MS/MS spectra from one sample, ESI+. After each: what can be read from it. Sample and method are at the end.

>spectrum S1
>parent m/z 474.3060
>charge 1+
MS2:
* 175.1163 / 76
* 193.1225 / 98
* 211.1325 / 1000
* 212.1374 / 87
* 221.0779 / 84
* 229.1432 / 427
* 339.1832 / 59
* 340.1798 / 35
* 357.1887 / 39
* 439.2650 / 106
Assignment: C24H44NO8+; most likely C24H40O8 as [M+NH4]+. No structure assigned. (p = 0.94). It comes off at 409 s.
Structure candidates for C24H40O8 [M+NH4]+, most likely first: 12% O=C1CCCCC(=O)OCCCCCCOC(=O)CCCCC(=O)OCCCCCCO1 (in silico) | 88% something else
Annotated peaks: 193.1225 C12H17O2+ | 211.1325 C12H19O3+ | 229.1432 C12H21O4+

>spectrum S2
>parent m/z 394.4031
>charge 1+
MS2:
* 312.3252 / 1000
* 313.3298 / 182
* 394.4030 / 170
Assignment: C26H52NO+; most likely C26H51NO as [M+H]+. No structure assigned. Class: Fatty Acyls. (p = 0.94). It comes off at 613 s.
Structure candidates for C26H51NO [M+H]+, most likely first: 17% CCCCCCCCCCCCCCCCCCCC(=O)NC1CCCCC1 (in silico) | 83% something else
Annotated peaks: 312.3252 C20H42NO+ (C6H10 lost) | 394.4030 C26H52NO+ (precursor)

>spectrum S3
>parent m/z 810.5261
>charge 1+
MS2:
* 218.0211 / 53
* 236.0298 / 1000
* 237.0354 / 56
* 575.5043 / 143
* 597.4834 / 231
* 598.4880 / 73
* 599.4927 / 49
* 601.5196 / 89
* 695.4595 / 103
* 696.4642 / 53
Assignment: C42H78NNaO10P+; most likely C42H78NO10P as [M+Na]+. No structure assigned. Class: Glycerophospholipids. (p = 0.93). It comes off at 649 s.
Structure candidates for C42H78NO10P [M+Na]+, most likely first: 46% CCCCCC=CCC=CCCCCCCCC(=O)OC(COC(=O)CCCCCCCCCCCCCCC)COP(=O)(O)OCCNC(C)C(=O)O | 54% something else
Annotated peaks: 236.0298 C5H12NNaO6P+ | 575.5043 C37H67O4+ | 601.5196 C39H69O4+

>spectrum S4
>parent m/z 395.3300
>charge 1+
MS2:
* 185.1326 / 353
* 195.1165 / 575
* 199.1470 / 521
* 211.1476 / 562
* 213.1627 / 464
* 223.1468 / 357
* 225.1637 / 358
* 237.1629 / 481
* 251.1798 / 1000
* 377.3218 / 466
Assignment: Composition C28H43O+; not identified further. (p = 1.00). It comes off at 537 s.
Annotated peaks: 185.1326 C14H17+ | 195.1165 C15H15+ | 199.1470 C15H19+ | 211.1476 C16H19+ | 213.1627 C16H21+ | 225.1637 C17H21+ | 237.1629 C18H21+ | 251.1798 C19H23+

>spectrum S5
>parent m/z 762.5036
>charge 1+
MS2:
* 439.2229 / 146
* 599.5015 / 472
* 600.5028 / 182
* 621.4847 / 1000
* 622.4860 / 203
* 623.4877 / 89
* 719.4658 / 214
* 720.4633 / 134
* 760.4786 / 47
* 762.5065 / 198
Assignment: C41H74NNaO8P+; most likely C41H74NO8P as [M+Na]+. No structure assigned. Class: Glycerophospholipids. (p = 0.93). It comes off at 726 s.
Annotated peaks: 621.4847 C39H66NaO4+ | 762.5065 C41H74NNaO8P+ (precursor)

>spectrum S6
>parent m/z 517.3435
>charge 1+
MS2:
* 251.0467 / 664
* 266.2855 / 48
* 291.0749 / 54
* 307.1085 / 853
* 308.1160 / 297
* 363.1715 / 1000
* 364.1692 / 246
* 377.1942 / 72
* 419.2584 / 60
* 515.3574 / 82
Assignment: C31H50O4P+; most likely C31H49O4P as [M+H]+. No structure assigned. Class: Organic phosphoric acids and derivatives. (p = 0.91). It comes off at 590 s.
Structure candidates for C31H49O4P [M+H]+, most likely first: 14% CC(C)OP(=O)(Oc1ccc(C(C)(C)C)cc1C(C)(C)C)Oc1ccc(C(C)(C)C)cc1C(C)(C)C (in silico) | 6% CCCOP(=O)(Oc1ccc(C(C)(C)C)cc1C(C)(C)C)Oc1ccc(C(C)(C)C)cc1C(C)(C)C (in silico) | 80% something else
Annotated peaks: 251.0467 C12H12O4P+ | 307.1085 C16H20O4P+ | 308.1160 C16H21O4P+• | 363.1715 C20H28O4P+

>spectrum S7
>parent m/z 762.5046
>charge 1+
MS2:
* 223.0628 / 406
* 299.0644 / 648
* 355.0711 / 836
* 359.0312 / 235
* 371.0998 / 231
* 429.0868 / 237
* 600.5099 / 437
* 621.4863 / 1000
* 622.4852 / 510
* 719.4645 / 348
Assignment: Lipid PE 36:4 (C41H74NO8P, [M+Na]+); chains and positions are not fixed. Another ion of the same compound would help confirm this. (p = 0.93). It comes off at 648 s.
Annotated peaks: 223.0628 C14H9NO2+• | 299.0644 C11H17NaO6P+ | 719.4645 C39H69NaO8P+ (C2H5N lost)

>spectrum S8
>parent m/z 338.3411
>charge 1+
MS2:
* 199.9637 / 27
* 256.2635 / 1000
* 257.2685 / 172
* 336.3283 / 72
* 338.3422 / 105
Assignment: C22H44NO+; most likely C22H43NO as [M+H]+. No structure assigned. (p = 0.99). It comes off at 543 s.
Structure candidates for C22H43NO [M+H]+, most likely first: 59% N-cyclohexylhexadecanamide, CCCCCCCCCCCCCCCC(=O)NC1CCCCC1 | 41% something else
Annotated peaks: 256.2635 C16H34NO+ (C6H10 lost) | 338.3422 C22H44NO+ (precursor)

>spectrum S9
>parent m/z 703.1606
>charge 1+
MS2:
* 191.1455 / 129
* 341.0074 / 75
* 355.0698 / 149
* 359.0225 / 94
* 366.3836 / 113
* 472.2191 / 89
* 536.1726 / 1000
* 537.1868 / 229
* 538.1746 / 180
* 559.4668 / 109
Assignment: The ion is best explained as C29H33F2N2O14S+. It comes off at 585 s.
Annotated peaks: 191.1455 C10H23OS+

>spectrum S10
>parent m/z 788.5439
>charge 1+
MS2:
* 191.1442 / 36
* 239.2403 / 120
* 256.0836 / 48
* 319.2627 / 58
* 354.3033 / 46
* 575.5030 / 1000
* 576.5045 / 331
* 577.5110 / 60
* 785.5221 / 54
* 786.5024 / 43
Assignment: Composition C42H79NO10P+; not identified further. Class: Glycerophospholipids. (p = 0.95). It comes off at 675 s.
Annotated peaks: 319.2627 C21H35O2+ | 575.5030 C37H67O4+

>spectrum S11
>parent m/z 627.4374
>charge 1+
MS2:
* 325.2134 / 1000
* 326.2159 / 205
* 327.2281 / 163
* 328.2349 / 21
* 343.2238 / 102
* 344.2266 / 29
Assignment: Composition C40H60NaO4+; not identified further. Class: Prenol lipids. (p = 0.98). It comes off at 470 s.
Annotated peaks: 325.2134 C20H30NaO2+ | 327.2281 C20H32NaO2+ | 343.2238 C20H32NaO3+

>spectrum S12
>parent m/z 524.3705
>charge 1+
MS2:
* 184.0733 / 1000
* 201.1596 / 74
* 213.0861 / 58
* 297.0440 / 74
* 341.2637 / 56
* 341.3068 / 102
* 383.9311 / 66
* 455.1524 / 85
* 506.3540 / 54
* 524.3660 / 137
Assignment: Composition C26H55NO7P+; not identified further. Class: Glycerophospholipids. (p = 1.00). It comes off at 430 s.
Annotated peaks: 184.0733 C5H15NO4P+ | 341.3068 C24H39N+• | 524.3660 C26H55NO7P+ (precursor)

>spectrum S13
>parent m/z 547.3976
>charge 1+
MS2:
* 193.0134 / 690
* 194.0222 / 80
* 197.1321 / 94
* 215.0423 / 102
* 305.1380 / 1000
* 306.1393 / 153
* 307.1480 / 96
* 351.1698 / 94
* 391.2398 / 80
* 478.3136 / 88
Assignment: C33H55O6+; most likely C33H54O6 as [M+H]+. No structure assigned. Class: Benzene and substituted derivatives. (p = 0.95). It comes off at 649 s.
Structure candidates for C33H54O6 [M+H]+, most likely first: 30% Tris(2-ethylhexyl)trimellitate, CCCCC(CC)COC(=O)c1ccc(C(=O)OCC(CC)CCCC)c(C(=O)OCC(CC)CCCC)c1 | 24% trioctyl benzene-1,2,4-tricarboxylate, CCCCCCCCOC(=O)c1ccc(C(=O)OCCCCCCCC)c(C(=O)OCCCCCCCC)c1 | 46% something else
Annotated peaks: 193.0134 C9H5O5+ | 197.1321 C15H17+ | 305.1380 C17H21O5+

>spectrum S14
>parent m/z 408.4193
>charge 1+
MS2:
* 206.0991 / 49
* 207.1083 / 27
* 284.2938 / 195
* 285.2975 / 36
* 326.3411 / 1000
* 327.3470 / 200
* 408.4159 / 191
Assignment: C27H54NO+; most likely C27H53NO as [M+H]+. No structure assigned. Class: Fatty Acyls. (p = 0.96). It comes off at 631 s.
Annotated peaks: 284.2938 C18H38NO+ | 326.3411 C21H44NO+ (C6H10 lost) | 408.4159 C27H54NO+ (precursor)

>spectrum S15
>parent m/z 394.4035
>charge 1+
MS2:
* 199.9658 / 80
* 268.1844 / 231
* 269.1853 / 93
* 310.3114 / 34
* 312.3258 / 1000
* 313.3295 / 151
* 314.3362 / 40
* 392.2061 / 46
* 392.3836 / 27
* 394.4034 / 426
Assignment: C26H52NO+; most likely C26H51NO as [M+H]+. No structure assigned. Class: Fatty Acyls. (p = 0.93). It comes off at 593 s.
Structure candidates for C26H51NO [M+H]+, most likely first: 19% CCCCCCCCCCCCCCCCCCCC(=O)NC1CCCCC1 (in silico) | 3% 2-cyclohexyl-N-ethyl-2-hexyldodecanamide, CCCCCCCCCCC(CCCCCC)(C(=O)NCC)C1CCCCC1 | 78% something else
Annotated peaks: 312.3258 C20H42NO+ (C6H10 lost) | 394.4034 C26H52NO+ (precursor)

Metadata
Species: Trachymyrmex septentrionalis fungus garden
Mass spectrometer: maXis
Extract: dichloromethane/methanol
Material: fungus garden
Method: C18 reversed phase, ESI, maXis Q-TOF
Study: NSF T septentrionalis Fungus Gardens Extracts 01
